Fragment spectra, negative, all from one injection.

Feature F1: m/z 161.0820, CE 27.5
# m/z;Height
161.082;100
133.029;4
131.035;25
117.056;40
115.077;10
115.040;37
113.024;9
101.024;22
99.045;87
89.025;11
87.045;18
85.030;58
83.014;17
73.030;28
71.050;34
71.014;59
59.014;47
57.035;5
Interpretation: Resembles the [M-H]- spectrum of 1,5-anhydro-glucitol (OCC1OCC(O)C(O)C1O, m/z 163.0612); the precursor differs by +CH2 -O. 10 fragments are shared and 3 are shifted. Formula C7H14O4, [M-H]-. The scaffold is a hypothesis.
Peaks: 161.082 precursor; 131.035 C5H7O4- (C2H6 lost); 115.040 C5H7O3- (C2H6O lost); 113.024 C5H5O3- (C2H8O lost); 101.024 C4H5O3- (C3H8O lost); 99.045 C5H7O2- (C2H6O2 lost); 89.025 C3H5O3- (C4H8O lost); 87.045 C4H7O2- (C3H6O2 lost); 85.030 C4H5O2- (C3H8O2 lost); 83.014 C4H3O2- (C3H10O2 lost); 73.030 C3H5O2- (C4H8O2 lost); 71.050 C4H7O- (C3H6O3 lost); 71.014 C3H3O2- (C4H10O2 lost); 59.014 C2H3O2-; 57.035 C3H5O-

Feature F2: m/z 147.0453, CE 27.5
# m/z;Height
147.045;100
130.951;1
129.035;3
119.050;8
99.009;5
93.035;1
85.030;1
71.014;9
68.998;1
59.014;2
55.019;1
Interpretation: Ion formula C9H7O2-; adduct and structure open.
Peaks: 147.045 precursor; 129.035 C9H5O- (H2O lost); 119.050 C8H7O- (CO lost); 93.035 C6H5O- (C3H2O lost); 71.014 C3H3O2- (C6H4 lost); 68.998 C3HO2- (C6H6 lost); 59.014 C2H3O2- (C7H4 lost); 55.019 C3H3O- (C6H4O lost)

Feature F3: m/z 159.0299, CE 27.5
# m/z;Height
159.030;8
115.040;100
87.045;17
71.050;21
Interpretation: Ion C6H7O5-, likely [M-H]- of C6H8O5; structure open.
Peaks: 159.030 precursor; 115.040 C5H7O3- (CO2 lost); 87.045 C4H7O2- (C2O3 lost); 71.050 C4H7O- (C2O4 lost)

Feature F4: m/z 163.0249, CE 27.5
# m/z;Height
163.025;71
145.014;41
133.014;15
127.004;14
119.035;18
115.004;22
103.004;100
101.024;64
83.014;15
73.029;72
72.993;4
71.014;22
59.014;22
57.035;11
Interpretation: Ion formula C5H7O6-; adduct and structure open.
Peaks: 163.025 precursor; 145.014 C5H5O5- (H2O lost); 133.014 C4H5O5- (CH2O lost); 127.004 C5H3O4- (2 H2O lost); 119.035 C4H7O4- (CO2 lost); 115.004 C4H3O4- (CH4O2 lost); 103.004 C3H3O4- (C2H4O2 lost); 101.024 C4H5O3- (CH2O3 lost); 83.014 C4H3O2- (CH4O4 lost); 73.029 C3H5O2- (C2H2O4 lost); 71.014 C3H3O2- (C2H4O4 lost); 59.014 C2H3O2-; 57.035 C3H5O-

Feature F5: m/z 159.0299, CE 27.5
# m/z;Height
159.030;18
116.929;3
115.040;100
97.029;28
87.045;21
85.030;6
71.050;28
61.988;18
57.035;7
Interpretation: Ion formula C6H7O5-; adduct and structure open.
Peaks: 159.030 precursor; 115.040 C5H7O3- (CO2 lost); 97.029 C5H5O2- (CH2O3 lost); 87.045 C4H7O2- (C2O3 lost); 85.030 C4H5O2- (C2H2O3 lost); 71.050 C4H7O- (C2O4 lost); 57.035 C3H5O-

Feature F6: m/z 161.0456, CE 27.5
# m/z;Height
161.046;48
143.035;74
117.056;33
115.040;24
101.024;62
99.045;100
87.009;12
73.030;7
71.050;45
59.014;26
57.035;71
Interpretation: Ion formula C6H9O5-; adduct and structure open. Likely class: Fatty Acyls.
Peaks: 161.046 precursor; 143.035 C6H7O4- (H2O lost); 117.056 C5H9O3- (CO2 lost); 115.040 C5H7O3- (CH2O2 lost); 101.024 C4H5O3- (C2H4O2 lost); 99.045 C5H7O2- (CH2O3 lost); 87.009 C3H3O3- (C3H6O2 lost); 73.030 C3H5O2- (C3H4O3 lost); 71.050 C4H7O- (C2H2O4 lost); 59.014 C2H3O2-; 57.035 C3H5O-

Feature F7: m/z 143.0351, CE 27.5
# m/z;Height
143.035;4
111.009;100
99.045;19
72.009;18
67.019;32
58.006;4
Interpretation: Ion C6H7O4-, likely [M-H]- of C6H8O4; structure open.
Candidates for C6H8O4 [M-H]-, with the chance of each: C=C(CC(=O)OC)C(=O)O 0.19; 5-hydroxy-5-(methoxymethyl)furan-2-one, COCC1(O)C=CC(=O)O1 0.05; something else 0.76
Peaks: 143.035 precursor; 111.009 C5H3O3- (CH4O lost); 99.045 C5H7O2- (CO2 lost); 67.019 C4H3O- (C2H4O3 lost)

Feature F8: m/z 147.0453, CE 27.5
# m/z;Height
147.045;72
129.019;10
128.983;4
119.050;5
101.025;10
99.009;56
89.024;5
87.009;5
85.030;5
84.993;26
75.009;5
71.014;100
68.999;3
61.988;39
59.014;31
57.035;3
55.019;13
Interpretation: Ion formula C9H7O2-; adduct and structure open.
Peaks: 147.045 precursor; 119.050 C8H7O- (CO lost); 71.014 C3H3O2- (C6H4 lost); 59.014 C2H3O2- (C7H4 lost); 55.019 C3H3O- (C6H4O lost)

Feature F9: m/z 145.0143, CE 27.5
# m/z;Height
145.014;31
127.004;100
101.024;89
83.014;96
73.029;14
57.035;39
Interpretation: Formula C5H6O5 ([M-H]-), rings plus double bonds: 3. No structure assigned.
Peaks: 145.014 precursor; 127.004 C5H3O4- (H2O lost); 101.024 C4H5O3- (CO2 lost); 83.014 C4H3O2- (CH2O3 lost); 73.029 C3H5O2- (C2O3 lost); 57.035 C3H5O- (C2O4 lost)

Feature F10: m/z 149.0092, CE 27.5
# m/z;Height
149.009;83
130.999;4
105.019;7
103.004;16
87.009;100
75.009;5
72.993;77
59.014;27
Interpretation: C4H6O6, seen as [M-H]-. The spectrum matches Tartaric acid, O=C(O)C(O)C(O)C(=O)O (MSI level 2). No standard was run, so an isomer is possible.
Peaks: 149.009 precursor; 130.999 C4H3O5- (H2O lost); 105.019 C3H5O4- (CO2 lost); 103.004 C3H3O4- (CH2O2 lost); 87.009 C3H3O3- (CH2O3 lost); 75.009 C2H3O3- (C2H2O3 lost); 72.993 C2HO3- (C2H4O3 lost); 59.014 C2H3O2- acetate or sugar cross-ring ion

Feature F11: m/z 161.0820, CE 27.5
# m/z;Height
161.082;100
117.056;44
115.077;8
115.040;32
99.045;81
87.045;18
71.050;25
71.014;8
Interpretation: Ion formula C7H13O4-; adduct and structure open.
Peaks: 161.082 precursor; 117.056 C5H9O3- (C2H4O lost); 115.077 C6H11O2- (CH2O2 lost); 115.040 C5H7O3- (C2H6O lost); 99.045 C5H7O2- (C2H6O2 lost); 87.045 C4H7O2- (C3H6O2 lost); 71.050 C4H7O- (C3H6O3 lost); 71.014 C3H3O2- (C4H10O2 lost)

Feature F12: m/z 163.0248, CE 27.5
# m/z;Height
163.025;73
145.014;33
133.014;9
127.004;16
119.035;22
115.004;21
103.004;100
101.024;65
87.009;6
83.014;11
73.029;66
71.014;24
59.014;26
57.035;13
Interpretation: Ion formula C5H7O6-; adduct and structure open.
Peaks: 163.025 precursor; 145.014 C5H5O5- (H2O lost); 133.014 C4H5O5- (CH2O lost); 127.004 C5H3O4- (2 H2O lost); 119.035 C4H7O4- (CO2 lost); 115.004 C4H3O4- (CH4O2 lost); 103.004 C3H3O4- (C2H4O2 lost); 101.024 C4H5O3- (CH2O3 lost); 87.009 C3H3O3- (C2H4O3 lost); 83.014 C4H3O2- (CH4O4 lost); 73.029 C3H5O2- (C2H2O4 lost); 71.014 C3H3O2- (C2H4O4 lost); 59.014 C2H3O2-; 57.035 C3H5O-

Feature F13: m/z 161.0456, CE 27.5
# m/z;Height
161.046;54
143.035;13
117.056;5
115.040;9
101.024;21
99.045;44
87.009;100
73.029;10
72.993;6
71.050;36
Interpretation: Ion formula C6H9O5-; adduct and structure open.
Peaks: 161.046 precursor; 143.035 C6H7O4- (H2O lost); 117.056 C5H9O3- (CO2 lost); 115.040 C5H7O3- (CH2O2 lost); 101.024 C4H5O3- (C2H4O2 lost); 99.045 C5H7O2- (CH2O3 lost); 87.009 C3H3O3- (C3H6O2 lost); 73.029 C3H5O2- (C3H4O3 lost); 72.993 C2HO3- (C4H8O2 lost); 71.050 C4H7O- (C2H2O4 lost)

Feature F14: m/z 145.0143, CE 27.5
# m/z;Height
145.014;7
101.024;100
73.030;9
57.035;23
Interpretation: Ion C5H5O5-, likely [M-H]- of C5H6O5; structure open.
Candidates for C5H6O5 [M-H]-, with the chance of each: Alpha-ketoglutaric acid, O=C(O)CCC(=O)C(=O)O 0.38; 2-(carboxymethyl)oxirane-2-carboxylic acid, O=C(O)CC1(C(=O)O)CO1 0.06; 5-hydroxy-2,4-dioxopentanoic acid, O=C(CO)CC(=O)C(=O)O 0.04; oxetane-2,3-dicarboxylic acid, O=C(O)C1COC1C(=O)O 0.04; something else 0.48
Peaks: 145.014 precursor; 101.024 C4H5O3- (CO2 lost); 73.030 C3H5O2- (C2O3 lost); 57.035 C3H5O- (C2O4 lost)

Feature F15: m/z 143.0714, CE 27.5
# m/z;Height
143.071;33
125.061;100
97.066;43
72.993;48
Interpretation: Ion formula C7H11O3-; adduct and structure open.
Peaks: 143.071 precursor; 125.061 C7H9O2- (H2O lost); 97.066 C6H9O- (CH2O2 lost); 72.993 C2HO3- (C5H10 lost)

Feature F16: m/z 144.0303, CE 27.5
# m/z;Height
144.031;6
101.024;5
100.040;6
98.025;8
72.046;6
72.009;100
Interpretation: Ion formula C5H6NO4-; adduct and structure open. Likely class: Carboxylic acids and derivatives.
Peaks: 144.031 precursor; 101.024 C4H5O3- (HNCO lost); 100.040 C4H6NO2- (CO2 lost); 98.025 C4H4NO2- (CH2O2 lost); 72.046 C3H6NO- (C2O3 lost); 72.009 C2H2NO2- (C3H4O2 lost)

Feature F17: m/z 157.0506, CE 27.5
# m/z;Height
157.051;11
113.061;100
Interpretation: Ion C7H9O4-, likely [M-H]- of C7H10O4; structure open.
Candidates for C7H10O4 [M-H]-, with the chance of each: 2-ethylpent-2-enedioic acid, CCC(=CCC(=O)O)C(=O)O 0.08; hept-2-enedioic acid, O=C(O)C=CCCCC(=O)O 0.06; something else 0.86
Peaks: 157.051 precursor; 113.061 C6H9O2- (CO2 lost)

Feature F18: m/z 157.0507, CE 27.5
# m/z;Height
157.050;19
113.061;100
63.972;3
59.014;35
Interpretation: Ion C7H9O4-, likely [M-H]- of C7H10O4; structure open.
Peaks: 157.050 precursor; 113.061 C6H9O2- (CO2 lost); 59.014 C2H3O2- (C5H6O2 lost)

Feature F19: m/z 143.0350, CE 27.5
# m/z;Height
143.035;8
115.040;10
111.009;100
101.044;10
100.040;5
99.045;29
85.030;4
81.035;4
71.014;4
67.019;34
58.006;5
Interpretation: Ion C6H7O4-, likely [M-H]- of C6H8O4; structure open.
Candidates for C6H8O4 [M-H]-, with the chance of each: C=C(CC(=O)OC)C(=O)O 0.19; 5-hydroxy-5-(methoxymethyl)furan-2-one, COCC1(O)C=CC(=O)O1 0.05; something else 0.76
Peaks: 143.035 precursor; 115.040 C5H7O3- (CO lost); 111.009 C5H3O3- (CH4O lost); 99.045 C5H7O2- (CO2 lost); 67.019 C4H3O- (C2H4O3 lost)

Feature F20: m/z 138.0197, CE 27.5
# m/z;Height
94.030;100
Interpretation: Ion C6H4NO3-, likely [M-H]- of C6H5NO3; structure open.
Candidates for C6H5NO3 [M-H]-, with the chance of each: 6-hydroxynicotinate, O=C(O)c1ccc(=O)[nH]c1 0.36; 2-oxo-1H-pyridine-3-carboxylic acid, O=C(O)c1ccc[nH]c1=O 0.06; something else 0.58
Peaks: 94.030 C5H4NO- (CO2 lost)

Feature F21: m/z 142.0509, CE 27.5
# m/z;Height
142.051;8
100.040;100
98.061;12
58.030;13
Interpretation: Ion C6H8NO3-, likely [M-H]- of C6H9NO3; structure open. Likely class: Carboxylic acids and derivatives.
Candidates for C6H9NO3 [M-H]-, with the chance of each: 1-acetylazetidine-2-carboxylic acid, CC(=O)N1CCC1C(=O)O 0.18; 1-acetamidocyclopropane-1-carboxylic acid, CC(=O)NC1(C(=O)O)CC1 0.06; 2-acetamidobut-2-enoic acid, CC=C(NC(C)=O)C(=O)O 0.04; something else 0.72
Peaks: 142.051 precursor; 100.040 C4H6NO2- (C2H2O lost); 98.061 C5H8NO- (CO2 lost); 58.030 C2H4NO- (C4H4O2 lost)

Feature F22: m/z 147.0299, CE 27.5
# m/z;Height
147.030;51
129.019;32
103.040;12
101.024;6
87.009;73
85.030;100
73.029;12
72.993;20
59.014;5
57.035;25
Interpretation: Putatively Citramalic acid (C5H8O5, [M-H]-): CC(O)(CC(=O)O)C(=O)O. (Fatty Acyls).
Peaks: 147.030 precursor; 129.019 C5H5O4- (H2O lost); 103.040 C4H7O3- (CO2 lost); 101.024 C4H5O3- (CH2O2 lost); 87.009 C3H3O3- (C2H4O2 lost); 85.030 C4H5O2- (CH2O3 lost); 59.014 C2H3O2- acetate or sugar cross-ring ion; 57.035 C3H5O- (C2H2O4 lost)

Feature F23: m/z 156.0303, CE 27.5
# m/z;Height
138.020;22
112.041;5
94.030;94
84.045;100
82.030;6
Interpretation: Ion C6H6NO4-, likely [M-H]- of C6H7NO4; structure open.
Candidates for C6H7NO4 [M-H]-, with the chance of each: 2-Aminomuconic acid, NC(=CC=CC(=O)O)C(=O)O 0.06; O=C1CC(O)C(C(=O)O)=CN1 (in silico) 0.05; O=C(O)c1ocnc1CCO (in silico) 0.03; O=CN1CCC(=O)C1C(=O)O (in silico) 0.03; something else 0.83
Peaks: 138.020 C6H4NO3- (H2O lost); 112.041 C5H6NO2- (CO2 lost); 94.030 C5H4NO- (CH2O3 lost); 84.045 C4H6NO- (C2O3 lost); 82.030 C4H4NO- (C2H2O3 lost)

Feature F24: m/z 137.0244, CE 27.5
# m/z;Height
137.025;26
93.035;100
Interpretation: Ion C7H5O3-, likely [M-H]- of C7H6O3; structure open.
Candidates for C7H6O3 [M-H]-, with the chance of each: Salicylic acid, O=C(O)c1ccccc1O 0.43; 4-oxocyclohexa-2,5-diene-1-carboxylic acid, O=C1C=CC(C(=O)O)C=C1 0.12; O=C(O)C1=CC(=CO)C=C1 0.08; 3-hydroxybenzoic acid, O=C(O)c1cccc(O)c1 0.07; something else 0.30
Peaks: 137.025 precursor; 93.035 C6H5O- (CO2 lost)

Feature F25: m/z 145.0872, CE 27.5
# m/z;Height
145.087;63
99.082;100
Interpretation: Ion formula C7H13O3-; adduct and structure open.
Peaks: 145.087 precursor; 99.082 C6H11O- (CH2O2 lost)

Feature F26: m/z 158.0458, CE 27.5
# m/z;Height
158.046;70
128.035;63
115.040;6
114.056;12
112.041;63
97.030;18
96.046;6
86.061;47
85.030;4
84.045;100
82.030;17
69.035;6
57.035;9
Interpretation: Formula only (level 4): ion C6H8NO4-; adduct uncertain.
Peaks: 158.046 precursor; 128.035 C5H6NO3- (CH2O lost); 115.040 C5H7O3- (HNCO lost); 114.056 C5H8NO2- (CO2 lost); 112.041 C5H6NO2- (CH2O2 lost); 97.030 C5H5O2- (CH3NO2 lost); 96.046 C5H6NO- (CH2O3 lost); 86.061 C4H8NO- (C2O3 lost); 85.030 C4H5O2- (C2H3NO2 lost); 84.045 C4H6NO- (C2H2O3 lost); 82.030 C4H4NO- (C2H4O3 lost); 69.035 C4H5O- (C2H3NO3 lost); 57.035 C3H5O-

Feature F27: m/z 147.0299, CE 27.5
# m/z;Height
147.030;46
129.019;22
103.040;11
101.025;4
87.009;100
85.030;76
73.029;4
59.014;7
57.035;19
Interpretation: [M-H]-, C5H8O5, C(=O)(O)C(C)(O)CC(=O)O, Citramalic acid [level 2]. Belongs to Lipids and lipid-like molecules / Fatty Acyls.
Peaks: 147.030 precursor; 129.019 C5H5O4- (H2O lost); 103.040 C4H7O3- (CO2 lost); 101.025 C4H5O3- (CH2O2 lost); 87.009 C3H3O3- (C2H4O2 lost); 85.030 C4H5O2- (CH2O3 lost); 59.014 C2H3O2- acetate or sugar cross-ring ion; 57.035 C3H5O- (C2H2O4 lost)

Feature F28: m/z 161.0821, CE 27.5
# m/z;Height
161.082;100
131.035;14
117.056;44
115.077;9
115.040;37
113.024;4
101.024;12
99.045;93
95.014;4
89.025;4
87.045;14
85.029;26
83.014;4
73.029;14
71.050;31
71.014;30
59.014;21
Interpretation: Ion formula C7H13O4-; adduct and structure open.
Peaks: 161.082 precursor; 131.035 C5H7O4- (C2H6 lost); 117.056 C5H9O3- (C2H4O lost); 115.077 C6H11O2- (CH2O2 lost); 115.040 C5H7O3- (C2H6O lost); 101.024 C4H5O3- (C3H8O lost); 99.045 C5H7O2- (C2H6O2 lost); 89.025 C3H5O3- (C4H8O lost); 87.045 C4H7O2- (C3H6O2 lost); 85.029 C4H5O2- (C3H8O2 lost); 73.029 C3H5O2- (C4H8O2 lost); 71.050 C4H7O- (C3H6O3 lost); 71.014 C3H3O2- (C4H10O2 lost); 59.014 C2H3O2-

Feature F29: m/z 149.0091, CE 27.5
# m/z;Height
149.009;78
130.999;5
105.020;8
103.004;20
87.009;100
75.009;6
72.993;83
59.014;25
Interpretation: Level 2: Tartaric acid | C4H6O6 | [M-H]- | O=C(O)C(O)C(O)C(=O)O. Class: Organooxygen compounds.
Peaks: 149.009 precursor; 130.999 C4H3O5- (H2O lost); 105.020 C3H5O4- (CO2 lost); 103.004 C3H3O4- (CH2O2 lost); 87.009 C3H3O3- (CH2O3 lost); 75.009 C2H3O3- (C2H2O3 lost); 72.993 C2HO3- (C2H4O3 lost); 59.014 C2H3O2- acetate or sugar cross-ring ion

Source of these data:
Species named by the depositors: Cercis glabra
MS platform: Q Exactive
Dataset: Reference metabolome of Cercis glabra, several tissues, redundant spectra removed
